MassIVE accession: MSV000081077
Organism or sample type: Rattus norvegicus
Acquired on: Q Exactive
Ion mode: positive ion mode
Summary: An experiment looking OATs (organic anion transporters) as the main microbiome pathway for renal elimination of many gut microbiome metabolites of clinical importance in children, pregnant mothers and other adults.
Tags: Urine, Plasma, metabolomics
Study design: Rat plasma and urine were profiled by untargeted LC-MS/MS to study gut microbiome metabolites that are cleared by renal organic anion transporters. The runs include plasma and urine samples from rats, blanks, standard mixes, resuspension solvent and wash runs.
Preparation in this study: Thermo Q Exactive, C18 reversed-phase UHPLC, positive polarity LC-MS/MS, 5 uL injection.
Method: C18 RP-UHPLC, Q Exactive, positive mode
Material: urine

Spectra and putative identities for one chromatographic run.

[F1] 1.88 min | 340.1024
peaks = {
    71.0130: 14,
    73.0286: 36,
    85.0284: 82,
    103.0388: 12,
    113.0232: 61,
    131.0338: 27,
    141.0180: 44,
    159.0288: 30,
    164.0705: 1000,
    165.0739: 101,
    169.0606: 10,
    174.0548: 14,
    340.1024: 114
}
C15H18NO8+; most likely C15H17NO8 as [M+H]+. No structure assigned.
Chance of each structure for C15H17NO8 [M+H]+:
- O=C1CCc2cc(OC3OC(C(=O)O)C(O)C(O)C3O)ccc2N1, p=0.29
- C=CC(=O)Nc1ccc(OC2OC(C(=O)O)C(O)C(O)C2O)cc1, p=0.04
- 5-Hydroxy-6-methoxyindole glucuronide, COc1cc2[nH]ccc2cc1OC1OC(C(=O)O)C(O)C(O)C1O, p=0.04
- none of these, p=0.63
Peak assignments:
- 85.0284 C4H5O2+
- 113.0232 C5H5O3+
- 141.0180 C6H5O4+ loss of C9H13NO4
- 164.0705 C9H10NO2+ loss of C6H8O6
- 340.1024 C15H18NO8+ (precursor)

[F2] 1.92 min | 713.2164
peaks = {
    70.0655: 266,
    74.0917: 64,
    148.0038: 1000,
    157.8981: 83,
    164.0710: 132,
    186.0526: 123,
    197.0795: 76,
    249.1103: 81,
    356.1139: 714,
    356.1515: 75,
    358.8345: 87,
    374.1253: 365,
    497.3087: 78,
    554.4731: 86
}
No annotation.

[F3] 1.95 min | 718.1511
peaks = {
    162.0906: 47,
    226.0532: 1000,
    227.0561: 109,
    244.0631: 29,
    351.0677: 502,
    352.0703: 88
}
Unassigned.

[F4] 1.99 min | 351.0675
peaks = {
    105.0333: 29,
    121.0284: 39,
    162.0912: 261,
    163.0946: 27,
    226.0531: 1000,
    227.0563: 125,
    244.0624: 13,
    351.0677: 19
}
C12H19N2O6S2+; most likely C12H18N2O6S2 as [M+H]+. No structure assigned.
Chance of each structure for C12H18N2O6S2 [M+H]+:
- CCCNS(=O)(=O)c1ccc(C(=O)NCCS(=O)(=O)O)cc1 (in silico), p=0.19
- none of these, p=0.81
Peak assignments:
- 162.0912 C10H12NO+ loss of C2H7NO5S2
- 226.0531 C10H12NO3S+ loss of C2H7NO3S
- 351.0677 C12H19N2O6S2+ (precursor)

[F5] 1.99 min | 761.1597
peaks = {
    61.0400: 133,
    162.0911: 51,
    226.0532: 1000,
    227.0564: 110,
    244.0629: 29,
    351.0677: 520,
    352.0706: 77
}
No confident match or formula.

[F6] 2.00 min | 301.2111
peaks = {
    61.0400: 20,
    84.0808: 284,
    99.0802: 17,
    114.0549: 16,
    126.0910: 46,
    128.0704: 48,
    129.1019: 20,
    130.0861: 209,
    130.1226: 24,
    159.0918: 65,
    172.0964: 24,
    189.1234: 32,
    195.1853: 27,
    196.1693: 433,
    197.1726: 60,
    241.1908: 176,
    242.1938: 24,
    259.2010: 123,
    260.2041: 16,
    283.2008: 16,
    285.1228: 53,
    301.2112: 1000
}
Level 3: related to the [M+H]+ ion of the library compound, CCCNCCCCC(NC(C)=O)C(=O)O, with +C4H6O (+70.0419 Da). So [M+H]+ of C15H28N2O4. Treat the relationship as a lead only.
Peak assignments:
- 84.0808 C5H10N+
- 126.0910 C7H12NO+ loss of C8H17NO3
- 130.0861 C6H12NO2+ loss of C9H17NO2
- 172.0964 C8H14NO3+ loss of C7H15NO
- 196.1693 C12H22NO+ loss of C3H7NO3
- 241.1908 C13H25N2O2+ loss of C2H4O2
- 259.2010 C13H27N2O3+ loss of C2H2O
- 283.2008 C15H27N2O3+ loss of H2O
- 301.2112 C15H29N2O4+ (precursor)

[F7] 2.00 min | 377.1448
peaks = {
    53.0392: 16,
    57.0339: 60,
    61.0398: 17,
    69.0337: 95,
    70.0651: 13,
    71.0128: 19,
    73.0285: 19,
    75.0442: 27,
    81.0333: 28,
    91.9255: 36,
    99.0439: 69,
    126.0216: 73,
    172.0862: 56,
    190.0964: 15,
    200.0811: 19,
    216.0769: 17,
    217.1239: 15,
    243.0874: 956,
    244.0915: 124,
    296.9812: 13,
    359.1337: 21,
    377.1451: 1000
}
Riboflavin, C17H20N4O6, [M+H]+, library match (level 2). SMILES Cc1cc2nc3c(=O)[nH]c(=O)nc-3n(CC(O)C(O)C(O)CO)c2cc1C No standard was run, so an isomer is possible.
Peak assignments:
- 53.0392 C4H5+
- 57.0339 C3H5O+
- 69.0337 C4H5O+
- 71.0128 C3H3O2+
- 73.0285 C3H5O2+
- 75.0442 C3H7O2+
- 81.0333 C5H5O+
- 99.0439 C5H7O2+
- 172.0862 C10H10N3+
- 190.0964 C10H12N3O+ loss of C7H9NO5
- 200.0811 C11H10N3O+ loss of C6H11NO5
- 216.0769 C11H10N3O2+ loss of C6H11NO4
- 359.1337 C17H19N4O5+ loss of H2O
- 377.1451 C17H21N4O6+ (precursor)

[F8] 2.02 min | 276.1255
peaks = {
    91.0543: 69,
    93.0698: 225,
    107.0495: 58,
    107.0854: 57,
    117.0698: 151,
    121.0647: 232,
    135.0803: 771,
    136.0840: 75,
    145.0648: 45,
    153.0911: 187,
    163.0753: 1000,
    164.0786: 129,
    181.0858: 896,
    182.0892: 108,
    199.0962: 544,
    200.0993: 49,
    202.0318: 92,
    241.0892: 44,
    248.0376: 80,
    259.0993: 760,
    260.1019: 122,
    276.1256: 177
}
C12H22NO4S+; most likely C12H18O4S as [M+NH4]+. No structure assigned.
Peak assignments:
- 91.0543 C7H7+ loss of C5H15NO4S
- 93.0698 C7H9+ loss of C5H13NO4S
- 107.0495 C7H7O+ loss of C5H15NO3S
- 107.0854 C8H11+ loss of C4H11NO4S
- 117.0698 C9H9+ loss of C3H13NO4S
- 121.0647 C8H9O+ loss of C4H13NO3S
- 135.0803 C9H11O+ loss of C3H11NO3S
- 145.0648 C10H9O+ loss of C2H13NO3S
- 153.0911 C9H13O2+ loss of C3H9NO2S
- 163.0753 C10H11O2+ loss of C2H11NO2S
- 181.0858 C10H13O3+ loss of C2H9NOS
- 199.0962 C10H15O4+ loss of C2H7NS
- 241.0892 C12H17O3S+ loss of H2O + NH3
- 259.0993 C12H19O4S+ loss of NH3
- 276.1256 C12H22NO4S+ (precursor)

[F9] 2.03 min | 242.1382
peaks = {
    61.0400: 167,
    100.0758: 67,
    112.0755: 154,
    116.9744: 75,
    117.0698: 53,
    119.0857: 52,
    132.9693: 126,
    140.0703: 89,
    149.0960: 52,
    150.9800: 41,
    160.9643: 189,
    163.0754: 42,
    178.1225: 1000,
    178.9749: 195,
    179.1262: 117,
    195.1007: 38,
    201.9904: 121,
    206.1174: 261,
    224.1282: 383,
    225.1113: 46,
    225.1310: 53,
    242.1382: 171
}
C12H20NO4+; most likely C12H19NO4 as [M+H]+. No structure assigned.
Peak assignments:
- 100.0758 C5H10NO+ loss of C7H10O3
- 112.0755 C6H10NO+ loss of C6H10O3
- 117.0698 C9H9+ loss of C3H11NO4
- 119.0857 C9H11+ loss of C3H9NO4
- 140.0703 C7H10NO2+ loss of C5H10O2
- 149.0960 C10H13O+ loss of C2H7NO3
- 163.0754 C10H11O2+ loss of C2H9NO2
- 178.1225 C11H16NO+ loss of CH2O2 + H2O
- 206.1174 C12H16NO2+ loss of 2 H2O
- 224.1282 C12H18NO3+ loss of H2O
- 225.1113 C12H17O4+ loss of NH3
- 242.1382 C12H20NO4+ (precursor)

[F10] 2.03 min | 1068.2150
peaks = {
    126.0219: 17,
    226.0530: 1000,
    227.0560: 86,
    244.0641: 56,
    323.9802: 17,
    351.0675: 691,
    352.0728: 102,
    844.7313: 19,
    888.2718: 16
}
Unassigned.

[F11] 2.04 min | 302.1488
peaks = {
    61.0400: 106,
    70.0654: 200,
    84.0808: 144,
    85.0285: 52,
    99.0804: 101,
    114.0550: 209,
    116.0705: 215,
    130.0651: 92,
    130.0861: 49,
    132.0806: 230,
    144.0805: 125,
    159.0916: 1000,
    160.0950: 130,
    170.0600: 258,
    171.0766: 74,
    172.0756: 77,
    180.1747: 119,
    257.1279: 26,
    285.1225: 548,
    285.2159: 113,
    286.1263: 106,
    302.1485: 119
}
trp-pro, NC(Cc1c[nH]c2ccccc12)C(=O)N1CCCC1C(=O)O or a close isomer (C16H19N3O3, [M+H]+).
Chance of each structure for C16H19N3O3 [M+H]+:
- trp-pro, NC(Cc1c[nH]c2ccccc12)C(=O)N1CCCC1C(=O)O, p=0.91
- none of these, p=0.09
Peak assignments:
- 70.0654 C4H8N+
- 84.0808 C5H10N+
- 85.0285 C4H5O2+
- 99.0804 C6H11O+
- 114.0550 C5H8NO2+ loss of C11H12N2O
- 116.0705 C5H10NO2+ loss of C11H10N2O
- 130.0651 C9H8N+ loss of C7H12N2O3
- 130.0861 C6H12NO2+ loss of C10H8N2O
- 132.0806 C9H10N+ loss of C7H10N2O3
- 144.0805 C10H10N+ loss of C6H10N2O3
- 159.0916 C10H11N2+ loss of C6H9NO3
- 170.0600 C11H8NO+ loss of C5H12N2O2
- 171.0766 C7H11N2O3+ loss of C9H9N
- 172.0756 C11H10NO+ loss of C5H10N2O2
- 285.1225 C16H17N2O3+ loss of NH3
- 302.1485 C16H20N3O3+ (precursor)

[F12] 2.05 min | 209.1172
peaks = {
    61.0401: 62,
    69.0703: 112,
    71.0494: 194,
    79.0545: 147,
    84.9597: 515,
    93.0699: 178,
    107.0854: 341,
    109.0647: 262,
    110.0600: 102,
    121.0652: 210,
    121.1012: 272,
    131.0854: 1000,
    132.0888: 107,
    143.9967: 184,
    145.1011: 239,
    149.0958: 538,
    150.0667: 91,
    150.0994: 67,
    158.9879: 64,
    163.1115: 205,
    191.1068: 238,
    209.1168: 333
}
The ion is C12H17O3+.
Chance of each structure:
- 12-hydroxyjasmonic acid, O=C(O)CC1CCC(=O)C1CC=CCCO as [M+H-H2O]+, p=0.05
- 4'-hydroxyjasmonic acid, CC(O)C=CCC1C(=O)CCC1CC(=O)O as [M+H-H2O]+, p=0.04
- 2-[4-oxo-5-[(Z)-pent-2-enyl]cyclopent-2-en-1-yl]acetic acid, CCC=CCC1C(=O)C=CC1CC(=O)O as [M+H]+, p=0.04
- none of these, p=0.87
Peak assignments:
- 69.0703 C5H9+ loss of C7H8O3
- 71.0494 C4H7O+ loss of C8H10O2
- 79.0545 C6H7+ loss of C6H10O3
- 93.0699 C7H9+ loss of C5H8O3
- 107.0854 C8H11+ loss of C4H6O3
- 109.0647 C7H9O+ loss of C5H8O2
- 121.0652 C8H9O+ loss of C4H8O2
- 121.1012 C9H13+ loss of C3H4O3
- 131.0854 C10H11+ loss of C2H6O3
- 145.1011 C11H13+ loss of CH2O2 + H2O
- 149.0958 C10H13O+ loss of C2H4O2
- 163.1115 C11H15O+ loss of CH2O2
- 191.1068 C12H15O2+ loss of H2O
- 209.1168 C12H17O3+ (precursor)

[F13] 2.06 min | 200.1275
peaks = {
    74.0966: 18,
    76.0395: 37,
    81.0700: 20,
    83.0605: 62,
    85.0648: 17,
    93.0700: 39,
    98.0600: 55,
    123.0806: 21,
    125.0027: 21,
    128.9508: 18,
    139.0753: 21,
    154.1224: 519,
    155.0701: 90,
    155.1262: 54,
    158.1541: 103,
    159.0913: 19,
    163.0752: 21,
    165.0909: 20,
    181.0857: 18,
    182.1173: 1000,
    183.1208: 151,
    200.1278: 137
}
The ion is C10H18NO3+.
Peak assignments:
- 98.0600 C5H8NO+ loss of C5H10O2
- 154.1224 C9H16NO+ loss of CH2O2
- 155.0701 C8H11O3+ loss of C2H7N
- 182.1173 C10H16NO2+ loss of H2O
- 200.1278 C10H18NO3+ (precursor)

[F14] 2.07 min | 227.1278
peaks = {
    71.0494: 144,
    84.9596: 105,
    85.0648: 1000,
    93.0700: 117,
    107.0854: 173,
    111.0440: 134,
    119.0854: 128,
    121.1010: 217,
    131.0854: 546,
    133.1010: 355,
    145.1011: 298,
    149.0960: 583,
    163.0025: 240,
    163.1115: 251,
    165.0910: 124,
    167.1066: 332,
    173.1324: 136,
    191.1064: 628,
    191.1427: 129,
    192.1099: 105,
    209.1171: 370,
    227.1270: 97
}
C12H18O4, [M+H]+: 12-hydroxyjasmonic acid or an isomer (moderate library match). O=C(O)CC1CCC(=O)C1CC=CCCO.
Peak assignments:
- 71.0494 C4H7O+ loss of C8H12O3
- 85.0648 C5H9O+ loss of C7H10O3
- 93.0700 C7H9+ loss of C5H10O4
- 111.0440 C6H7O2+ loss of C6H12O2
- 119.0854 C9H11+ loss of C3H8O4
- 131.0854 C10H11+ loss of C2H8O4
- 145.1011 C11H13+ loss of CH6O4
- 149.0960 C10H13O+ loss of C2H6O3
- 163.1115 C11H15O+ loss of CH2O2 + H2O
- 165.0910 C10H13O2+ loss of C2H6O2
- 167.1066 C10H15O2+ loss of C2H4O2
- 191.1064 C12H15O2+ loss of 2 H2O
- 209.1171 C12H17O3+ loss of H2O
- 227.1270 C12H19O4+ (precursor)

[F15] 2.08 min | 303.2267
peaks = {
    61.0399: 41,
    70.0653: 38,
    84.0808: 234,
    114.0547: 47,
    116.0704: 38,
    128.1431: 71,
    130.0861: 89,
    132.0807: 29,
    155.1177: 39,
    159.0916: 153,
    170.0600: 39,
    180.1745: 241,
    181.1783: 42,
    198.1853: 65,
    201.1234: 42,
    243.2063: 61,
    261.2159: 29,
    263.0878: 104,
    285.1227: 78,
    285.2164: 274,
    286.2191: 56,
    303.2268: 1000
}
C15H31N2O4+; most likely C15H30N2O4 as [M+H]+. No structure assigned. Likely class: Carboxylic acids and derivatives.
Chance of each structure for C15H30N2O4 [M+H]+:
- CCCCCC(O)CNCCCCC(NC(C)=O)C(=O)O (in silico), p=0.15
- none of these, p=0.85
Peak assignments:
- 70.0653 C4H8N+
- 84.0808 C5H10N+
- 114.0547 C5H8NO2+ loss of C10H23NO2
- 116.0704 C5H10NO2+ loss of C10H21NO2
- 128.1431 C8H18N+ loss of C7H13NO4
- 130.0861 C6H12NO2+ loss of C9H19NO2
- 132.0807 C9H10N+ loss of C6H21NO4
- 155.1177 C8H15N2O+ loss of C7H16O3
- 159.0916 C10H11N2+ loss of C5H20O4
- 180.1745 C12H22N+ loss of C3H9NO4
- 198.1853 C12H24NO+ loss of C3H7NO3
- 201.1234 C9H17N2O3+ loss of C6H14O
- 243.2063 C13H27N2O2+ loss of C2H4O2
- 261.2159 C13H29N2O3+ loss of C2H2O
- 285.2164 C15H29N2O3+ loss of H2O
- 303.2268 C15H31N2O4+ (precursor)

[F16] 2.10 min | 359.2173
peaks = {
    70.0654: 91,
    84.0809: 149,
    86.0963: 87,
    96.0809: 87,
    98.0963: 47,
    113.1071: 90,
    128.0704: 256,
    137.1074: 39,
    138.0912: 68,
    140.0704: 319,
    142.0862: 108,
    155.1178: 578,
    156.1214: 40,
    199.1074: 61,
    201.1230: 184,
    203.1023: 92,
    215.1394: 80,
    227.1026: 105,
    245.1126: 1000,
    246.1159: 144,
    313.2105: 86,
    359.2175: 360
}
C17H31N2O6+; most likely C17H30N2O6 as [M+H]+. No structure assigned.
Peak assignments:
- 70.0654 C4H8N+
- 84.0809 C5H10N+
- 86.0963 C5H12N+
- 96.0809 C6H10N+
- 98.0963 C6H12N+
- 113.1071 C6H13N2+
- 128.0704 C6H10NO2+
- 138.0912 C8H12NO+
- 140.0704 C7H10NO2+
- 142.0862 C7H12NO2+
- 155.1178 C8H15N2O+
- 199.1074 C9H15N2O3+ loss of C8H16O3
- 201.1230 C9H17N2O3+ loss of C8H14O3
- 203.1023 C8H15N2O4+ loss of C9H16O2
- 215.1394 C10H19N2O3+ loss of C7H12O3
- 227.1026 C10H15N2O4+ loss of C7H16O2
- 245.1126 C10H17N2O5+ loss of C7H14O
- 313.2105 C16H29N2O4+ loss of CH2O2
- 359.2175 C17H31N2O6+ (precursor)

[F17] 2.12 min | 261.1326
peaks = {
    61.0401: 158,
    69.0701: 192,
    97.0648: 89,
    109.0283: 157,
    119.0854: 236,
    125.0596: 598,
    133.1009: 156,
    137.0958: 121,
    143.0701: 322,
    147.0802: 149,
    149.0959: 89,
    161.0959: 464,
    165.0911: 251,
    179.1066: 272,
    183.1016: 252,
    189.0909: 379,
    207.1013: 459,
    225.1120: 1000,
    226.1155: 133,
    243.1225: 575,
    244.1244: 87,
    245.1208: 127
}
C12H21O6+; most likely C12H20O6 as [M+H]+. No structure assigned.
Peak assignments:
- 69.0701 C5H9+ loss of C7H12O6
- 97.0648 C6H9O+ loss of C6H12O5
- 109.0283 C6H5O2+ loss of C6H16O4
- 119.0854 C9H11+ loss of C3H10O6
- 125.0596 C7H9O2+ loss of C5H12O4
- 133.1009 C10H13+ loss of C2H8O6
- 137.0958 C9H13O+ loss of C3H8O5
- 143.0701 C7H11O3+ loss of C5H10O3
- 147.0802 C10H11O+ loss of C2H10O5
- 149.0959 C10H13O+ loss of C2H8O5
- 161.0959 C11H13O+ loss of CH8O5
- 165.0911 C10H13O2+ loss of C2H8O4
- 179.1066 C11H15O2+ loss of CH6O4
- 183.1016 C10H15O3+ loss of C2H6O3
- 189.0909 C12H13O2+ loss of H8O4
- 207.1013 C12H15O3+ loss of 3 H2O
- 225.1120 C12H17O4+ loss of 2 H2O
- 243.1225 C12H19O5+ loss of H2O

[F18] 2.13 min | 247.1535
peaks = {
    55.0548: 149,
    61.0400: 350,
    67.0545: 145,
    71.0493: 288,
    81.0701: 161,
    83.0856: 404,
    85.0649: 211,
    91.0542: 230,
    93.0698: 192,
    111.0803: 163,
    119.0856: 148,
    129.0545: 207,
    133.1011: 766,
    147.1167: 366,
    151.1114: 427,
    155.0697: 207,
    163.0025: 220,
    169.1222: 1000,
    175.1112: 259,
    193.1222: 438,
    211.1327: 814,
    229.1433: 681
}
C12H23O5+; most likely C12H22O5 as [M+H]+. No structure assigned.
Peak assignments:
- 55.0548 C4H7+ loss of C8H16O5
- 67.0545 C5H7+ loss of C7H16O5
- 71.0493 C4H7O+ loss of C8H16O4
- 81.0701 C6H9+ loss of C6H14O5
- 83.0856 C6H11+ loss of C6H12O5
- 85.0649 C5H9O+ loss of C7H14O4
- 91.0542 C7H7+ loss of C5H16O5
- 93.0698 C7H9+ loss of C5H14O5
- 111.0803 C7H11O+ loss of C5H12O4
- 119.0856 C9H11+ loss of C3H12O5
- 129.0545 C6H9O3+ loss of C6H14O2
- 133.1011 C10H13+ loss of C2H10O5
- 147.1167 C11H15+ loss of CH8O5
- 151.1114 C10H15O+ loss of C2H8O4
- 169.1222 C10H17O2+ loss of C2H6O3
- 175.1112 C12H15O+ loss of H8O4
- 193.1222 C12H17O2+ loss of 3 H2O
- 211.1327 C12H19O3+ loss of 2 H2O
- 229.1433 C12H21O4+ loss of H2O

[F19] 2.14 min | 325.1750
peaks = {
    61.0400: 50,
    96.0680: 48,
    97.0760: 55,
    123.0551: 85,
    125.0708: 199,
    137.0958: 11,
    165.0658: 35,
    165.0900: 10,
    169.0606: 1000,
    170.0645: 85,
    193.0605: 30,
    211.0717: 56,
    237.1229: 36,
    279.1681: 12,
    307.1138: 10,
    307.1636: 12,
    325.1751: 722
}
C16H25N2O5+; most likely C16H24N2O5 as [M+H]+. No structure assigned.
Peak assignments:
- 97.0760 C5H9N2+
- 123.0551 C6H7N2O+
- 125.0708 C6H9N2O+
- 169.0606 C7H9N2O3+ loss of C9H16O2
- 211.0717 C9H11N2O4+ loss of C7H14O
- 325.1751 C16H25N2O5+ (precursor)

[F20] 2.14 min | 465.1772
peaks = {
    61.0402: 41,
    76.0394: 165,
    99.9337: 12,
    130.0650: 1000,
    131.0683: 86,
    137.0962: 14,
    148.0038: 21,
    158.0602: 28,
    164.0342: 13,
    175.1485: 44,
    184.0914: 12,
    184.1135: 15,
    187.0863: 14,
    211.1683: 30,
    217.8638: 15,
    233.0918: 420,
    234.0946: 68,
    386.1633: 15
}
The ion is C24H25N4O6+.
Peak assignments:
- 76.0394 C2H6NO2+
- 130.0650 C9H8N+
- 175.1485 C13H19+
- 233.0918 C12H13N2O3+

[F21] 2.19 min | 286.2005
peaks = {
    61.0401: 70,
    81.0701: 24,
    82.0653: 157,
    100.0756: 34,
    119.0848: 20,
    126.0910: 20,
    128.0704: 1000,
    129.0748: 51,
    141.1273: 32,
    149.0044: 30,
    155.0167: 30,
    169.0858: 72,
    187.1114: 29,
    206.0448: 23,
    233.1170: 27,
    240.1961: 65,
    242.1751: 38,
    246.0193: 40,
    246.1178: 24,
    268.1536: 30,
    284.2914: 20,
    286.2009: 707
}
The ion is C15H28NO4+.
Peak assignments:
- 82.0653 C5H8N+
- 128.0704 C6H10NO2+ loss of C9H18O2
- 169.0858 C9H13O3+ loss of C6H15NO
- 240.1961 C14H26NO2+ loss of CH2O2
- 286.2009 C15H28NO4+ (precursor)

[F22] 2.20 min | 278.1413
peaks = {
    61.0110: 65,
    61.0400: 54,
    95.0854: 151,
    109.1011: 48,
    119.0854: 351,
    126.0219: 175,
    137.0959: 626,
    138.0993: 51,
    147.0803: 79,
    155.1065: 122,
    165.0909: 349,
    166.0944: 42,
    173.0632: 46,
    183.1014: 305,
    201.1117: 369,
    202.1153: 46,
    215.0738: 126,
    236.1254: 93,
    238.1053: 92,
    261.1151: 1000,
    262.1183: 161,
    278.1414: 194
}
The ion is C12H24NO4S+.
Peak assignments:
- 61.0110 C2H5S+
- 95.0854 C7H11+ loss of C5H13NO4S
- 109.1011 C8H13+ loss of C4H11NO4S
- 119.0854 C9H11+ loss of C3H13NO4S
- 137.0959 C9H13O+ loss of C3H11NO3S
- 147.0803 C10H11O+ loss of C2H13NO3S
- 155.1065 C9H15O2+ loss of C3H9NO2S
- 165.0909 C10H13O2+ loss of C2H11NO2S
- 173.0632 C8H13O2S+ loss of C4H11NO2
- 183.1014 C10H15O3+ loss of C2H9NOS
- 201.1117 C10H17O4+ loss of C2H7NS
- 215.0738 C10H15O3S+ loss of C2H9NO
- 261.1151 C12H21O4S+ loss of NH3
- 278.1414 C12H24NO4S+ (precursor)

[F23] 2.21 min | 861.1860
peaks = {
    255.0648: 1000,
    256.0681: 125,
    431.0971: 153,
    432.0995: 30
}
The ion is C42H37O20+.
Chance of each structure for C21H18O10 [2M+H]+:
- O=C(O)C1OC(Oc2cc(O)c3c(=O)cc(-c4ccccc4)oc3c2)C(O)C(O)C1O, p=0.13
- daidzein-7-o-glucuronide, O=C(O)C1OC(Oc2ccc3c(=O)c(-c4ccc(O)cc4)coc3c2)C(O)C(O)C1O, p=0.11
- Daidzein 4'-O-glucuronide, O=C(O)C1OC(Oc2ccc(-c3coc4cc(O)ccc4c3=O)cc2)C(O)C(O)C1O, p=0.04
- none of these, p=0.72
Peak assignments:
- 255.0648 C15H11O4+
- 431.0971 C21H19O10+

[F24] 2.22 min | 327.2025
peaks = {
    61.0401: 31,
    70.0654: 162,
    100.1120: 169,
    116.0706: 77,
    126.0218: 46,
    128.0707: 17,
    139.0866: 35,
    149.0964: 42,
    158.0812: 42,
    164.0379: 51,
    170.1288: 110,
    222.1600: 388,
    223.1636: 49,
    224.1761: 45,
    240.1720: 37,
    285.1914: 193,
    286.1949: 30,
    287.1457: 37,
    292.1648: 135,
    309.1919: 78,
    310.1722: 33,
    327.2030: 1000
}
C15H27N4O4+; most likely C15H26N4O4 as [M+H]+. No structure assigned. Likely class: Carboxylic acids and derivatives.
Peak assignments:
- 70.0654 C4H8N+
- 100.1120 C6H14N+
- 116.0706 C5H10NO2+
- 128.0707 C6H10NO2+ loss of C9H17N3O2
- 139.0866 C7H11N2O+ loss of C8H16N2O3
- 149.0964 C10H13O+ loss of C5H14N4O3
- 158.0812 C7H12NO3+ loss of C8H15N3O
- 170.1288 C8H16N3O+ loss of C7H11NO3
- 222.1600 C12H20N3O+ loss of C3H7NO3
- 224.1761 C12H22N3O+ loss of C3H5NO3
- 285.1914 C13H25N4O3+ loss of C2H2O
- 292.1648 C15H22N3O3+ loss of H2O + NH3
- 309.1919 C15H25N4O3+ loss of H2O
- 327.2030 C15H27N4O4+ (precursor)

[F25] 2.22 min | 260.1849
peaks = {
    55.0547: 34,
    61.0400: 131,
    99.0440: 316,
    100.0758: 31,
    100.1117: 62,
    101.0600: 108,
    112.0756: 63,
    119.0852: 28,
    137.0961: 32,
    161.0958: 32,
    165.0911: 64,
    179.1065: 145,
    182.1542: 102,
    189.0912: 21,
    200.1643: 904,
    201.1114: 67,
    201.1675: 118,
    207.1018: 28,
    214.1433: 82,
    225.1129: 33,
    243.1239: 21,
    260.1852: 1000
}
Tentative composition C13H26NO4+.
Peak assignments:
- 99.0440 C5H7O2+ loss of C8H19NO2
- 100.1117 C6H14N+ loss of C7H12O4
- 101.0600 C5H9O2+ loss of C8H17NO2
- 112.0756 C6H10NO+ loss of C7H16O3
- 165.0911 C10H13O2+ loss of C3H13NO2
- 179.1065 C11H15O2+ loss of C2H11NO2
- 182.1542 C11H20NO+ loss of C2H6O3
- 200.1643 C11H22NO2+ loss of C2H4O2
- 201.1114 C10H17O4+ loss of C3H9N
- 214.1433 C11H20NO3+ loss of C2H6O
- 260.1852 C13H26NO4+ (precursor)
